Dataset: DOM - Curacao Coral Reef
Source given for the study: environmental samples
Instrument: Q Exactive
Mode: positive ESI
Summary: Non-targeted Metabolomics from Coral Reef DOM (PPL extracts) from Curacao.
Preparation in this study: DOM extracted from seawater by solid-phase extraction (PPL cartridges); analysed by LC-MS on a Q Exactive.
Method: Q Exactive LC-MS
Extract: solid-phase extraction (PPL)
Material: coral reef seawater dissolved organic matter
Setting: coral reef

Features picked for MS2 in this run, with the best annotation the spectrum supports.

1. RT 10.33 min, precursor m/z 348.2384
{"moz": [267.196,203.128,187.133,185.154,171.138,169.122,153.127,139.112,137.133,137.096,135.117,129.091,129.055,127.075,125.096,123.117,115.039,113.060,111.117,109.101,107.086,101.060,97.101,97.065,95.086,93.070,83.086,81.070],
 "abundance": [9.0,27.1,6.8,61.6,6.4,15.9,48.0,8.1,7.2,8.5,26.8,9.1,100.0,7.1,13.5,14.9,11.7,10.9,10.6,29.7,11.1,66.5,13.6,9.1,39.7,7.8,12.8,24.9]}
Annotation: Composition C17H34NO6+; not identified further. Likely class: Fatty Acyls. (p = 1.00).
Fragment ions: 81.070 = C6H9+; 83.086 = C6H11+; 93.070 = C7H9+; 95.086 = C7H11+; 97.065 = C6H9O+; 97.101 = C7H13+; 101.060 = C5H9O2+; 107.086 = C8H11+; 109.101 = C8H13+; 111.117 = C8H15+; 113.060 = C6H9O2+; 115.039 = C5H7O3+; 123.117 = C9H15+; 125.096 = C8H13O+; 127.075 = C7H11O2+; 129.055 = C6H9O3+; 129.091 = C7H13O2+; 135.117 = C10H15+; 137.096 = C9H13O+; 137.133 = C10H17+; 139.112 = C9H15O+; 153.127 = C10H17O+; 169.122 = C10H17O2+; 171.138 = C10H19O2+; 185.154 = C11H21O2+; 187.133 = C10H19O3+; 203.128 = C10H19O4+; 267.196 = C16H27O3+

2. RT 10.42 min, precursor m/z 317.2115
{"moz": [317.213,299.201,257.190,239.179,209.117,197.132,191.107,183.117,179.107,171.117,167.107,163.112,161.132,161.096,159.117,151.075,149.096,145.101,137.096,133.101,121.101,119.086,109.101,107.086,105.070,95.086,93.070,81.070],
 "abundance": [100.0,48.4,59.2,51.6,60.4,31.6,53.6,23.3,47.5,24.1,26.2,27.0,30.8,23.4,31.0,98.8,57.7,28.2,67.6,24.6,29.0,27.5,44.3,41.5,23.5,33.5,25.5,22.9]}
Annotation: Composition C20H29O3+; not identified further. (p = 1.00).
Fragment ions: 81.070 = C6H9+; 93.070 = C7H9+; 95.086 = C7H11+; 105.070 = C8H9+; 107.086 = C8H11+; 109.101 = C8H13+; 119.086 = C9H11+; 121.101 = C9H13+; 133.101 = C10H13+; 137.096 = C9H13O+; 145.101 = C11H13+; 149.096 = C10H13O+; 151.075 = C9H11O2+; 159.117 = C12H15+; 161.096 = C11H13O+; 161.132 = C12H17+; 163.112 = C11H15O+; 167.107 = C10H15O2+; 171.117 = C13H15+; 179.107 = C11H15O2+; 183.117 = C14H15+; 191.107 = C12H15O2+; 197.132 = C15H17+; 209.117 = C12H17O3+; 239.179 = C18H23+; 257.190 = C18H25O+; 299.201 = C20H27O2+; 317.213 = C20H29O3+ precursor

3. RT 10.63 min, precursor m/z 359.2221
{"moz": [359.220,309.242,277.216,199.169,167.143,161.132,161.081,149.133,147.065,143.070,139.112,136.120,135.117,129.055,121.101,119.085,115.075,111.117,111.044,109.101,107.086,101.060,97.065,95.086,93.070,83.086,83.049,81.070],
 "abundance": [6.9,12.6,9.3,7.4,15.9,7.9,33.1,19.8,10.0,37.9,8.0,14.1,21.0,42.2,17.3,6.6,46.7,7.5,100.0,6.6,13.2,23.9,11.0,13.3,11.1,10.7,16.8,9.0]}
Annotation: Composition C22H31O4+; not identified further. (p = 0.99).
Fragment ions: 81.070 = C6H9+; 83.049 = C5H7O+; 83.086 = C6H11+; 93.070 = C7H9+; 95.086 = C7H11+; 97.065 = C6H9O+; 101.060 = C5H9O2+; 107.086 = C8H11+; 109.101 = C8H13+; 111.044 = C6H7O2+; 111.117 = C8H15+; 115.075 = C6H11O2+; 119.085 = C9H11+; 121.101 = C9H13+; 129.055 = C6H9O3+; 135.117 = C10H15+; 139.112 = C9H15O+; 143.070 = C7H11O3+; 147.065 = C6H11O4+; 149.133 = C11H17+; 161.081 = C7H13O4+; 161.132 = C12H17+; 167.143 = C11H19O+; 199.169 = C12H23O2+; 277.216 = C18H29O2+; 359.220 = C22H31O4+ precursor

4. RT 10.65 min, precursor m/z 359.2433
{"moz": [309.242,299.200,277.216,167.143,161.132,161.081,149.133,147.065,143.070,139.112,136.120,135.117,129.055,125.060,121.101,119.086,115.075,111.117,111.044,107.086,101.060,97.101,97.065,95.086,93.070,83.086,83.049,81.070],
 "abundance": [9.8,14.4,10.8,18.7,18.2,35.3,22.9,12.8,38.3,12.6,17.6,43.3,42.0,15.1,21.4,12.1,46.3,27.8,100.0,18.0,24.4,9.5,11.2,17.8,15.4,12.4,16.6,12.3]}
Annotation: Likely formula C19H34O6 ([M+H]+, ion C19H35O6+). Likely class: Fatty Acyls. (p = 0.95).
Fragment ions: 81.070 = C6H9+; 83.049 = C5H7O+; 83.086 = C6H11+; 93.070 = C7H9+; 95.086 = C7H11+; 97.065 = C6H9O+; 97.101 = C7H13+; 101.060 = C5H9O2+; 107.086 = C8H11+; 111.044 = C6H7O2+; 111.117 = C8H15+; 115.075 = C6H11O2+; 119.086 = C9H11+; 121.101 = C9H13+; 125.060 = C7H9O2+; 129.055 = C6H9O3+; 135.117 = C10H15+; 139.112 = C9H15O+; 143.070 = C7H11O3+; 147.065 = C6H11O4+; 149.133 = C11H17+; 161.081 = C7H13O4+; 161.132 = C12H17+; 167.143 = C11H19O+; 277.216 = C18H29O2+

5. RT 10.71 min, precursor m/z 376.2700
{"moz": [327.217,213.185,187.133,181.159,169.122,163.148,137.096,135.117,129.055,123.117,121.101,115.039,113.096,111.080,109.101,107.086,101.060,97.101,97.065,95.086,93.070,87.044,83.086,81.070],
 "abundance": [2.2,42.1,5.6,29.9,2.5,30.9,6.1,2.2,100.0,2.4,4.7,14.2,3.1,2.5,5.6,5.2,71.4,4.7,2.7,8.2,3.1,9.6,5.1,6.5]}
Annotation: Likely formula C19H34O6 ([M+NH4]+, ion C19H38NO6+). Likely class: Fatty Acyls. (p = 0.99).
Fragment ions: 81.070 = C6H9+; 83.086 = C6H11+; 87.044 = C4H7O2+; 95.086 = C7H11+; 97.101 = C7H13+; 101.060 = C5H9O2+; 107.086 = C8H11+; 109.101 = C8H13+; 115.039 = C5H7O3+; 121.101 = C9H13+; 129.055 = C6H9O3+; 137.096 = C9H13O+; 163.148 = C12H19+; 181.159 = C12H21O+; 187.133 = C10H19O3+; 213.185 = C13H25O2+

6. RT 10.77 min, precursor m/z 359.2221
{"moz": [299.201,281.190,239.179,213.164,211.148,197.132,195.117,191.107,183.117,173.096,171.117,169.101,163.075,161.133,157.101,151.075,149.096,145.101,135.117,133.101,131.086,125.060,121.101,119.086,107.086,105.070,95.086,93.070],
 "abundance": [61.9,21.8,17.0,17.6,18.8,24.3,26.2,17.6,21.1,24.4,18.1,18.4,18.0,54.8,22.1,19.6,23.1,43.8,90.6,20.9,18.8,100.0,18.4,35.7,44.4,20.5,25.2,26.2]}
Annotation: Composition C22H31O4+; not identified further. (p = 1.00).
Fragment ions: 93.070 = C7H9+; 95.086 = C7H11+; 105.070 = C8H9+; 107.086 = C8H11+; 119.086 = C9H11+; 121.101 = C9H13+; 125.060 = C7H9O2+; 131.086 = C10H11+; 133.101 = C10H13+; 135.117 = C10H15+; 145.101 = C11H13+; 149.096 = C10H13O+; 151.075 = C9H11O2+; 157.101 = C12H13+; 161.133 = C12H17+; 163.075 = C10H11O2+; 169.101 = C13H13+; 171.117 = C13H15+; 173.096 = C12H13O+; 183.117 = C14H15+; 191.107 = C12H15O2+; 195.117 = C15H15+; 197.132 = C15H17+; 211.148 = C16H19+; 213.164 = C16H21+; 239.179 = C18H23+; 281.190 = C20H25O+; 299.201 = C20H27O2+

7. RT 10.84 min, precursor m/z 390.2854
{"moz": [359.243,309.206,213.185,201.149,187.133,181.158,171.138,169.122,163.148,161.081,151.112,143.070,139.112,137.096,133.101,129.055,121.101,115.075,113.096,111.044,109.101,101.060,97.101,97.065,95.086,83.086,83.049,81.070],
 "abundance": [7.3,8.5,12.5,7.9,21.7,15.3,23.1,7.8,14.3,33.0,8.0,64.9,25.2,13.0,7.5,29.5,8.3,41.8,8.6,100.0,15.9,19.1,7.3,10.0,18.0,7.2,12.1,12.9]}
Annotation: Likely formula C20H36O6 ([M+NH4]+, ion C20H40NO6+). Likely class: Fatty Acyls. (p = 0.97).
Fragment ions: 81.070 = C6H9+; 83.049 = C5H7O+; 83.086 = C6H11+; 95.086 = C7H11+; 97.065 = C6H9O+; 97.101 = C7H13+; 101.060 = C5H9O2+; 109.101 = C8H13+; 111.044 = C6H7O2+; 113.096 = C7H13O+; 115.075 = C6H11O2+; 121.101 = C9H13+; 129.055 = C6H9O3+; 133.101 = C10H13+; 137.096 = C9H13O+; 139.112 = C9H15O+; 143.070 = C7H11O3+; 151.112 = C10H15O+; 161.081 = C7H13O4+; 163.148 = C12H19+; 169.122 = C10H17O2+; 171.138 = C10H19O2+; 181.158 = C12H21O+; 187.133 = C10H19O3+; 201.149 = C11H21O3+; 213.185 = C13H25O2+; 309.206 = C18H29O4+; 359.243 = C19H35O6+

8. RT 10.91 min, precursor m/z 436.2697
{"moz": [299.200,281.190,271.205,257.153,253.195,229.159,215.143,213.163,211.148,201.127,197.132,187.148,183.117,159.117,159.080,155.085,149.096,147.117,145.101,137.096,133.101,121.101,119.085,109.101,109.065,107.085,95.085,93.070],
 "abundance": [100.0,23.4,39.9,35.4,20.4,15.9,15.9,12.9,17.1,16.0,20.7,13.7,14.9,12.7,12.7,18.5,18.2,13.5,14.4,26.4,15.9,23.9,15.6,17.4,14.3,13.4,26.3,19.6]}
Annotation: Likely formula C24H34O6 ([M+NH4]+, ion C24H38NO6+). (p = 0.99).
Fragment ions: 93.070 = C7H9+; 95.085 = C7H11+; 107.085 = C8H11+; 109.065 = C7H9O+; 109.101 = C8H13+; 119.085 = C9H11+; 121.101 = C9H13+; 133.101 = C10H13+; 137.096 = C9H13O+; 145.101 = C11H13+; 147.117 = C11H15+; 149.096 = C10H13O+; 155.085 = C12H11+; 159.080 = C11H11O+; 159.117 = C12H15+; 183.117 = C14H15+; 187.148 = C14H19+; 197.132 = C15H17+; 201.127 = C14H17O+; 211.148 = C16H19+; 213.163 = C16H21+; 215.143 = C15H19O+; 229.159 = C16H21O+; 253.195 = C19H25+; 257.153 = C17H21O2+; 271.205 = C19H27O+; 299.200 = C20H27O2+

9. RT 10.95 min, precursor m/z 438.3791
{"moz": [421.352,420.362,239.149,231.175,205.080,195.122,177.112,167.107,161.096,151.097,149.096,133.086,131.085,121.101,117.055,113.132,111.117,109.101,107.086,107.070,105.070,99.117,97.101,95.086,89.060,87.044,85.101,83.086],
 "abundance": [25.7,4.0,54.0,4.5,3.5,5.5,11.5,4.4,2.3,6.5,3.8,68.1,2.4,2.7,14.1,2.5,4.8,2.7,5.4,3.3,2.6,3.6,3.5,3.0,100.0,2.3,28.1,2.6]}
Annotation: Likely formula C23H48O6 ([M+NH4]+, ion C23H52NO6+). Likely class: Organooxygen compounds. (p = 0.96).
Chance of each structure for C23H48O6 [M+NH4]+: 0.30 2-[2-[2-[2-(2-tridecoxyethoxy)ethoxy]ethoxy]ethoxy]ethanol, CCCCCCCCCCCCCOCCOCCOCCOCCOCCO; 0.70 not listed
Fragment ions: 85.101 = C6H13+; 107.086 = C8H11+; 111.117 = C8H15+; 117.055 = C5H9O3+; 151.097 = C6H15O4+; 167.107 = C10H15O2+; 195.122 = C8H19O5+; 231.175 = C16H23O+; 239.149 = C10H23O6+; 421.352 = C23H49O6+

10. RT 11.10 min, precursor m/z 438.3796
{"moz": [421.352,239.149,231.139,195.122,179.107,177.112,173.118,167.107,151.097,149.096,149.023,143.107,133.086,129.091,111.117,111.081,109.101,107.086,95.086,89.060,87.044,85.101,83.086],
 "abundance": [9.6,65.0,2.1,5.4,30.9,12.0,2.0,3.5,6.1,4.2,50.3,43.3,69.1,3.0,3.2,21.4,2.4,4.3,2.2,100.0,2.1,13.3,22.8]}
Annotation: Likely formula C23H48O6 ([M+NH4]+, ion C23H52NO6+). Likely class: Organooxygen compounds. (p = 0.96).
Chance of each structure for C23H48O6 [M+NH4]+: 0.27 2-[2-[2-[2-(2-tridecoxyethoxy)ethoxy]ethoxy]ethoxy]ethanol, CCCCCCCCCCCCCOCCOCCOCCOCCOCCO; 0.73 not listed
Fragment ions: 83.086 = C6H11+; 85.101 = C6H13+; 107.086 = C8H11+; 111.081 = C7H11O+; 143.107 = C8H15O2+; 149.096 = C10H13O+; 151.097 = C6H15O4+; 179.107 = C11H15O2+; 195.122 = C8H19O5+; 239.149 = C10H23O6+; 421.352 = C23H49O6+

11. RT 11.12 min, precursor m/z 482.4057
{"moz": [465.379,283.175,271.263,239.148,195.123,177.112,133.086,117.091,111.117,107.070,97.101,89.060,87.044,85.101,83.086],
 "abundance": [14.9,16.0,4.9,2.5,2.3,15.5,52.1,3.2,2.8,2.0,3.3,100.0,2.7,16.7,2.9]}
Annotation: Likely formula C25H52O7 ([M+NH4]+, ion C25H56NO7+). Likely class: Organooxygen compounds. (p = 0.99).
Chance of each structure for C25H52O7 [M+NH4]+: 0.30 CCCCCCCCCCCCCOCCOCCOCCOCCOCCOCCO; 0.09 CC(C)CCCCCCCCCCOCCOCCOCCOCCOCCOCCO; 0.61 not listed
Fragment ions: 85.101 = C6H13+; 283.175 = C12H27O7+; 465.379 = C25H53O7+

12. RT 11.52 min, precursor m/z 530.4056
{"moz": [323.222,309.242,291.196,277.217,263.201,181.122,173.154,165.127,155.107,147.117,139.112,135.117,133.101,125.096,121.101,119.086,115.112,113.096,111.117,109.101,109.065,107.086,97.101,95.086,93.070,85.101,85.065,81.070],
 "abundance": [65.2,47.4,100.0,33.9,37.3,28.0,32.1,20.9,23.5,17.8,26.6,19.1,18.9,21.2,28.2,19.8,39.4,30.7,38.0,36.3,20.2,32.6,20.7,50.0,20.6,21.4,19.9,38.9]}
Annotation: Composition C29H56NO7+; not identified further. This ion alone may not settle the call. (p = 0.96).
Fragment ions: 81.070 = C6H9+; 85.065 = C5H9O+; 85.101 = C6H13+; 93.070 = C7H9+; 95.086 = C7H11+; 97.101 = C7H13+; 107.086 = C8H11+; 109.065 = C7H9O+; 109.101 = C8H13+; 111.117 = C8H15+; 113.096 = C7H13O+; 115.112 = C7H15O+; 119.086 = C9H11+; 121.101 = C9H13+; 125.096 = C8H13O+; 133.101 = C10H13+; 135.117 = C10H15+; 139.112 = C9H15O+; 147.117 = C11H15+; 155.107 = C9H15O2+; 165.127 = C11H17O+; 173.154 = C10H21O2+; 181.122 = C11H17O2+; 263.201 = C17H27O2+; 277.217 = C18H29O2+; 291.196 = C18H27O3+; 309.242 = C19H33O3+
